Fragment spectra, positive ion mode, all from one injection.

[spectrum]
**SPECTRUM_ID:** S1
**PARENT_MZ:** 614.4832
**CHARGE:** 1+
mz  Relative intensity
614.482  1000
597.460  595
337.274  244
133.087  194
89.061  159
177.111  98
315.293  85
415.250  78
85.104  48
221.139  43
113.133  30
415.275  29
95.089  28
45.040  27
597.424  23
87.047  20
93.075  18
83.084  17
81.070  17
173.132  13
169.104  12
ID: C31H68NO10+; most likely C31H64O10 as [M+NH4]+. No structure assigned. Class: Organooxygen compounds. Retention time: 468 s.
Fragment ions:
- 614.482 C31H68NO10+ precursor
- 597.460 C31H65O10+
- 337.274 C21H37O3+
- 315.293 C22H37N+•
- 221.139 C10H21O5+
- 177.111 C8H17O4+
- 133.087 C6H13O3+
- 113.133 C8H17+
- 89.061 C4H9O2+
Ranked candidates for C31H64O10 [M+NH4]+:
- CCCCCCCCCCCCCOCCOCCOCCOCCOCCOCCOCCOCCOCCO: 27%
- CC(C)CCCCCCCCCCOCCOCCOCCOCCOCCOCCOCCOCCOCCO: 8%
- none of these: 65%

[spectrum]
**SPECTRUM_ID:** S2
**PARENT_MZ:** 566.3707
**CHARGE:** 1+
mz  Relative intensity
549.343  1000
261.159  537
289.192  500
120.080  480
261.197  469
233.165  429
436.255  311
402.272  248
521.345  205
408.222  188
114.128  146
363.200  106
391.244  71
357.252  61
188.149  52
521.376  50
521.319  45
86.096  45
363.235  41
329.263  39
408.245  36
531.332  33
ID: Ion formula C32H48N5O4+; adduct and structure open. Class: Carboxylic acids and derivatives. Retention time: 465 s.
Fragment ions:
- 549.343 C32H45N4O4+
- 289.192 C17H25N2O2+
- 261.197 C16H25N2O+
- 233.165 C14H21N2O+
- 120.080 C8H10N+
- 114.128 C7H16N+
- 86.096 C5H12N+

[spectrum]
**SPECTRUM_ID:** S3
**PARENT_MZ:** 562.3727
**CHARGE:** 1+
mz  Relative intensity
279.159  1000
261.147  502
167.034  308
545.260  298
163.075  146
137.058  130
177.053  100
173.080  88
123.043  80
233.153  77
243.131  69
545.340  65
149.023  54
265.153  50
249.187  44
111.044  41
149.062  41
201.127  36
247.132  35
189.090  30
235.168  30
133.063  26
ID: C32H52NO7+; most likely C32H48O7 as [M+NH4]+. No structure assigned. Class: Benzene and substituted derivatives. Retention time: 448 s.
Fragment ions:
- 279.159 C16H23O4+
- 249.187 C16H25O2+
- 233.153 C15H21O2+
- 167.034 C8H7O4+
- 163.075 C10H11O2+
- 149.023 C8H5O3+
- 111.044 C6H7O2+

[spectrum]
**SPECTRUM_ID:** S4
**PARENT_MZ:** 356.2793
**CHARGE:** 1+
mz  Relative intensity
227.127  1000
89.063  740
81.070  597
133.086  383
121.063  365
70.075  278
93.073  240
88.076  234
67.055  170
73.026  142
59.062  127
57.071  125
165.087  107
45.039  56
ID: Ion formula C20H38NO4+; adduct and structure open. Retention time: 441 s.
Fragment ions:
- 227.127 C12H19O4+
- 88.076 C4H10NO+
- 81.070 C6H9+
- 67.055 C5H7+
- 57.071 C4H9+

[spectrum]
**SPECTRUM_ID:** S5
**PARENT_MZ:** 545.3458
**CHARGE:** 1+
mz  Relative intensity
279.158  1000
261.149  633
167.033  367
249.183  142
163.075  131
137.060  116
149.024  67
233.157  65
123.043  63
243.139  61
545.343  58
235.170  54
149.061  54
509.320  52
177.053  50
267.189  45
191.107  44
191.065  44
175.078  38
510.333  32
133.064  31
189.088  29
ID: C32H49O7+; most likely C32H48O7 as [M+H]+. No structure assigned. Class: Benzene and substituted derivatives. Retention time: 447 s.
Fragment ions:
- 545.343 C32H49O7+ precursor
- 279.158 C16H23O4+
- 261.149 C16H21O3+
- 243.139 C16H19O2+
- 235.170 C15H23O2+
- 191.107 C12H15O2+
- 167.033 C8H7O4+
- 163.075 C10H11O2+
- 149.024 C8H5O3+
- 137.060 C8H9O2+
- 123.043 C7H7O2+

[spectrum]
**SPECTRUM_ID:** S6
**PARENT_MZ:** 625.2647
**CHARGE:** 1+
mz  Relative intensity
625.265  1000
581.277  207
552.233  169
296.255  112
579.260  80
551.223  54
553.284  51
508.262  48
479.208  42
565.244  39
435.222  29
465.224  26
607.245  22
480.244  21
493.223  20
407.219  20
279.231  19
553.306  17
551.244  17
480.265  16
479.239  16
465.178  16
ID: C35H37N4O7+; most likely C35H36N4O7 as [M+H]+. No structure assigned. Class: Tetrapyrroles and derivatives. Retention time: 422 s.
Fragment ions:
- 625.265 C35H37N4O7+ precursor
- 581.277 C34H37N4O5+
- 579.260 C34H35N4O5+
- 565.244 C33H33N4O5+
- 553.284 C33H37N4O4+
- 508.262 C32H34N3O3+
- 480.265 C31H34N3O2+
- 480.244 C34H30N3+
- 465.224 C26H31N3O5+•
- 465.178 C24H25N4O6+

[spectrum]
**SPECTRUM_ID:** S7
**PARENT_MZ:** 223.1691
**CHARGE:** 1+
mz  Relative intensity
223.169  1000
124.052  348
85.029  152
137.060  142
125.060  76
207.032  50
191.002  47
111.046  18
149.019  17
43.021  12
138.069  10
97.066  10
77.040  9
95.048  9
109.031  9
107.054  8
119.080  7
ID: C14H23O2+; most likely C14H22O2 as [M+H]+. No structure assigned. Retention time: 408 s.
Fragment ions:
- 223.169 C14H23O2+ precursor
- 137.060 C8H9O2+
- 125.060 C7H9O2+
- 124.052 C7H8O2+•
- 85.029 C4H5O2+

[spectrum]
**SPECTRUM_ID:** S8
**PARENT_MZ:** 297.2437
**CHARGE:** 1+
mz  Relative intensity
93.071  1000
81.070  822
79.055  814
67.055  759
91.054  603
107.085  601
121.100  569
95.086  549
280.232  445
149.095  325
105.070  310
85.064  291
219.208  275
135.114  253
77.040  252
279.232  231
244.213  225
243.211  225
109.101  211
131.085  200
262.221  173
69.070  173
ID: C18H33O3+; most likely C18H32O3 as [M+H]+. No structure assigned. Retention time: 404 s.
Fragment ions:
- 279.232 C18H31O2+
- 243.211 C18H27+
- 131.085 C10H11+
- 109.101 C8H13+
- 107.085 C8H11+
- 105.070 C8H9+
- 95.086 C7H11+
- 93.071 C7H9+
- 91.054 C7H7+
- 85.064 C5H9O+
- 81.070 C6H9+
- 79.055 C6H7+
- 77.040 C6H5+
- 69.070 C5H9+
- 67.055 C5H7+

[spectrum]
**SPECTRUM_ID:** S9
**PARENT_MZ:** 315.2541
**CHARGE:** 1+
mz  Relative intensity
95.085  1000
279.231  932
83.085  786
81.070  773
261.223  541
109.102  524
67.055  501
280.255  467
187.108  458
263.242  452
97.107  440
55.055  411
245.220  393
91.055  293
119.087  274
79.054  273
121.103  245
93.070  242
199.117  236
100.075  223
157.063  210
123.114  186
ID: Ion formula C18H35O4+; adduct and structure open. Retention time: 416 s.
Fragment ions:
- 279.231 C18H31O2+
- 261.223 C18H29O+
- 109.102 C8H13+
- 95.085 C7H11+
- 93.070 C7H9+
- 91.055 C7H7+
- 83.085 C6H11+
- 81.070 C6H9+
- 79.054 C6H7+
- 67.055 C5H7+
- 55.055 C4H7+

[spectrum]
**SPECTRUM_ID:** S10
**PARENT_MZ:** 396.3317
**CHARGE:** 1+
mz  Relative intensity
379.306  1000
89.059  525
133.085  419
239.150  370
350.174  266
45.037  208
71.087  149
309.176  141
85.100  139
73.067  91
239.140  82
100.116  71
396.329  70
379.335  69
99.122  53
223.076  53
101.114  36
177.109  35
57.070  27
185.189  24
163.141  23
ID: C20H46NO6+; most likely C20H42O6 as [M+NH4]+. No structure assigned. Class: Organooxygen compounds. Retention time: 437 s.
Fragment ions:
- 396.329 C20H46NO6+ precursor
- 379.306 C20H43O6+
- 239.150 C10H23O6+
- 133.085 C6H13O3+
- 89.059 C4H9O2+
- 71.087 C5H11+
Ranked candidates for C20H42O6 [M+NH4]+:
- 2-[2-[2-[2-(2-decoxyethoxy)ethoxy]ethoxy]ethoxy]ethanol, CCCCCCCCCCOCCOCCOCCOCCOCCO: 45%
- CCCCCCC(C)CCOCCOCCOCCOCCOCCO: 7%
- CCC(C)CCCCCCOCCOCCOCCOCCOCCO: 6%
- CC(C)CCCC(C)CCOCCOCCOCCOCCOCCO: 5%
- CC(C)CCCCCCCOCCOCCOCCOCCOCCO: 3%
- none of these: 34%

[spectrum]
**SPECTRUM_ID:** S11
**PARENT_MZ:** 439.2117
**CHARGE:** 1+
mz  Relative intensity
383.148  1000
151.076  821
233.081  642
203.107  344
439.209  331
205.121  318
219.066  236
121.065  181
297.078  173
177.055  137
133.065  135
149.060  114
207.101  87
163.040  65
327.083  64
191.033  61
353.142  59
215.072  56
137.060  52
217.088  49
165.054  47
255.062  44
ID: C26H31O6+; most likely C26H30O6 as [M+H]+. No structure assigned. Retention time: 445 s.
Fragment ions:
- 439.209 C26H31O6+ precursor
- 383.148 C22H23O6+
- 297.078 C17H13O5+
- 233.081 C13H13O4+
- 219.066 C12H11O4+
- 207.101 C12H15O3+
- 205.121 C13H17O2+
- 203.107 C13H15O2+
- 191.033 C10H7O4+
- 177.055 C10H9O3+
- 165.054 C9H9O3+
- 163.040 C9H7O3+
- 151.076 C9H11O2+
- 149.060 C9H9O2+
- 137.060 C8H9O2+
- 133.065 C9H9O+
- 121.065 C8H9O+

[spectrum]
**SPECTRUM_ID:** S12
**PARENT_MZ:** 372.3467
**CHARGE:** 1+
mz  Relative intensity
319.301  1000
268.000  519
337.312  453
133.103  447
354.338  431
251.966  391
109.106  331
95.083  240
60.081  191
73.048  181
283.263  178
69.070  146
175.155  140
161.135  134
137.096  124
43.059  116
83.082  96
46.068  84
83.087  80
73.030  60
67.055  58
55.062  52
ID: Ion formula C22H46NO3+; adduct and structure open. Retention time: 449 s.
Fragment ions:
- 354.338 C22H44NO2+
- 337.312 C22H41O2+
- 319.301 C22H39O+
- 283.263 C18H35O2+
- 137.096 C9H13O+
- 69.070 C5H9+
- 67.055 C5H7+

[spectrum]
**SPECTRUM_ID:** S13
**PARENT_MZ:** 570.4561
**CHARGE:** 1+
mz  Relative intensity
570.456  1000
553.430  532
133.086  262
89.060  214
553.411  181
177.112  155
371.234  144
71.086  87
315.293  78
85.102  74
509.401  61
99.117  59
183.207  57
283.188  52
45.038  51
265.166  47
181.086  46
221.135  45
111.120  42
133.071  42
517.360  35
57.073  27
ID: C29H64NO9+; most likely C29H60O9 as [M+NH4]+. No structure assigned. Class: Organooxygen compounds. Retention time: 474 s.
Fragment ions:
- 570.456 C29H64NO9+ precursor
- 553.430 C29H61O9+
- 265.166 C12H25O6+
- 181.086 C10H13O3+
- 177.112 C8H17O4+
- 133.086 C6H13O3+
- 99.117 C7H15+
- 89.060 C4H9O2+
- 85.102 C6H13+
- 71.086 C5H11+
Ranked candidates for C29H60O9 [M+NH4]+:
- CCCCCCCCCCCCCOCCOCCOCCOCCOCCOCCOCCOCCO: 33%
- CC(C)CCCCCCCCCCOCCOCCOCCOCCOCCOCCOCCOCCO: 7%
- none of these: 60%

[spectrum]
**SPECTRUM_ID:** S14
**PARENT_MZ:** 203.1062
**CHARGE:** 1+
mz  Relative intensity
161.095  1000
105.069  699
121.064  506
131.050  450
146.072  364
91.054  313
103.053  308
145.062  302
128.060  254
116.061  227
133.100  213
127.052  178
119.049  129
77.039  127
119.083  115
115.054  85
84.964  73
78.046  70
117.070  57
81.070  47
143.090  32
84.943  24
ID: Ion formula C13H15O2+; adduct and structure open. Retention time: 408 s.
Fragment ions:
- 161.095 C11H13O+
- 146.072 C10H10O+•
- 131.050 C9H7O+
- 121.064 C8H9O+
- 119.049 C8H7O+
- 117.070 C9H9+
- 116.061 C9H8+•
- 115.054 C9H7+
- 105.069 C8H9+
- 91.054 C7H7+
- 81.070 C6H9+
- 77.039 C6H5+

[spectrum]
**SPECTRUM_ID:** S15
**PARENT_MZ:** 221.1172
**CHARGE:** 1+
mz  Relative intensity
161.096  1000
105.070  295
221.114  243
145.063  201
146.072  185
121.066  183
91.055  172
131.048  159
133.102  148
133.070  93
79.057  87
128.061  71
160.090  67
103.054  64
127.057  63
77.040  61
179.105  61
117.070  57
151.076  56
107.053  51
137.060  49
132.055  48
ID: Ion formula C13H17O3+; adduct and structure open. Retention time: 408 s.
Fragment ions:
- 161.096 C11H13O+
- 151.076 C9H11O2+
- 146.072 C10H10O+•
- 137.060 C8H9O2+
- 133.102 C10H13+
- 121.066 C8H9O+
- 117.070 C9H9+
- 105.070 C8H9+
- 103.054 C8H7+
- 91.055 C7H7+
- 77.040 C6H5+

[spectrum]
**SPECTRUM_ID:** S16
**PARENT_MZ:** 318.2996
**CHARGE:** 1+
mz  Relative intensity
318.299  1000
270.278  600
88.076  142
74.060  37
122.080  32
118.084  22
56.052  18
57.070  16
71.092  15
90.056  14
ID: Ion formula C18H40NO3+; adduct and structure open. Retention time: 403 s.
Fragment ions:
- 318.299 C18H40NO3+ precursor
- 270.278 C17H36NO+
- 122.080 C4H12NO3+
- 88.076 C4H10NO+
- 74.060 C3H8NO+
Ranked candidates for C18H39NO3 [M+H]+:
- N,N-bis(2-hydroxyethyl)tetradecan-1-amine oxide, CCCCCCCCCCCCCC[N+]([O-])(CCO)CCO: 27%
- none of these: 73%

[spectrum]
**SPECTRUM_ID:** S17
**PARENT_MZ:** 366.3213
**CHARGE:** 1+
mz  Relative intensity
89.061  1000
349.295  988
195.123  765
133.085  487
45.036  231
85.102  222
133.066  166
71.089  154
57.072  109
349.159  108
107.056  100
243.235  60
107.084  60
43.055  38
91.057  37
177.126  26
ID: C19H44NO5+; most likely C19H40O5 as [M+NH4]+. No structure assigned. Class: Organooxygen compounds. Retention time: 465 s.
Fragment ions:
- 349.295 C19H41O5+
- 195.123 C8H19O5+
- 85.102 C6H13+
Ranked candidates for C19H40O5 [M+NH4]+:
- 2-[2-[2-(2-undecoxyethoxy)ethoxy]ethoxy]ethanol, CCCCCCCCCCCOCCOCCOCCOCCO: 50%
- 2-[2-[2-[2-(9-methyldecoxy)ethoxy]ethoxy]ethoxy]ethanol, CC(C)CCCCCCCCOCCOCCOCCOCCO: 4%
- none of these: 46%

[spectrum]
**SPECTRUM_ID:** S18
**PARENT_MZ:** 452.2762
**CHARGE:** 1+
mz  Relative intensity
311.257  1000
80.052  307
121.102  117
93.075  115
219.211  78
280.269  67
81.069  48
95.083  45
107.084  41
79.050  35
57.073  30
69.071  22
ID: Level 3: LPE 16:1 | C21H42NO7P | [M+H]+. Retention time: 450 s.
Fragment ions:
- 311.257 C19H35O3+
- 219.211 C16H27+
- 121.102 C9H13+

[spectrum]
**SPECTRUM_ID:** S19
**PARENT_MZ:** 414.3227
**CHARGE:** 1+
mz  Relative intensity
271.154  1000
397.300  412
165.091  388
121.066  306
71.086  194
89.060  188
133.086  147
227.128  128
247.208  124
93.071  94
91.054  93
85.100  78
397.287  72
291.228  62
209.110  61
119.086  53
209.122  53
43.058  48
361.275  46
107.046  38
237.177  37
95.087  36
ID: Ion formula C23H44NO5+; adduct and structure open. Retention time: 466 s.
Fragment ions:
- 361.275 C23H37O3+
- 271.154 C14H23O5+
- 227.128 C12H19O4+
- 165.091 C10H13O2+
- 121.066 C8H9O+
- 119.086 C9H11+
- 91.054 C7H7+
- 85.100 C6H13+
- 71.086 C5H11+

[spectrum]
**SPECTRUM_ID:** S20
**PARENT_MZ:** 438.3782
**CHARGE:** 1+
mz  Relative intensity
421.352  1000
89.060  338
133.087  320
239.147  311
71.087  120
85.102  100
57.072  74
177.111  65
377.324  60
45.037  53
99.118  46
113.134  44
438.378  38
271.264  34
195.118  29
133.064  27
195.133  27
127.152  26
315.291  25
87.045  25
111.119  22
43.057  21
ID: C23H52NO6+; most likely C23H48O6 as [M+NH4]+. No structure assigned. Class: Organooxygen compounds. Retention time: 482 s.
Fragment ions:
- 438.378 C23H52NO6+ precursor
- 421.352 C23H49O6+
- 377.324 C21H45O5+
- 113.134 C8H17+
- 85.102 C6H13+
- 71.087 C5H11+
Ranked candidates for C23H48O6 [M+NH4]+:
- 2-[2-[2-[2-(2-tridecoxyethoxy)ethoxy]ethoxy]ethoxy]ethanol, CCCCCCCCCCCCCOCCOCCOCCOCCOCCO: 13%
- CC(C)CCCCCCCCCCOCCOCCOCCOCCOCCO: 9%
- CCCCCCCCCCC(C)COCCOCCOCCOCCOCCO (in silico): 3%
- none of these: 75%

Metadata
Source given for the study: unidentified soil organisms
Instrument: TripleTOF 5600
Material: soil
Method: positive mode, TripleTOF 5600
Study: Nitrogen deposition soil samples
Keywords: untargeted soil metabolomics
MassIVE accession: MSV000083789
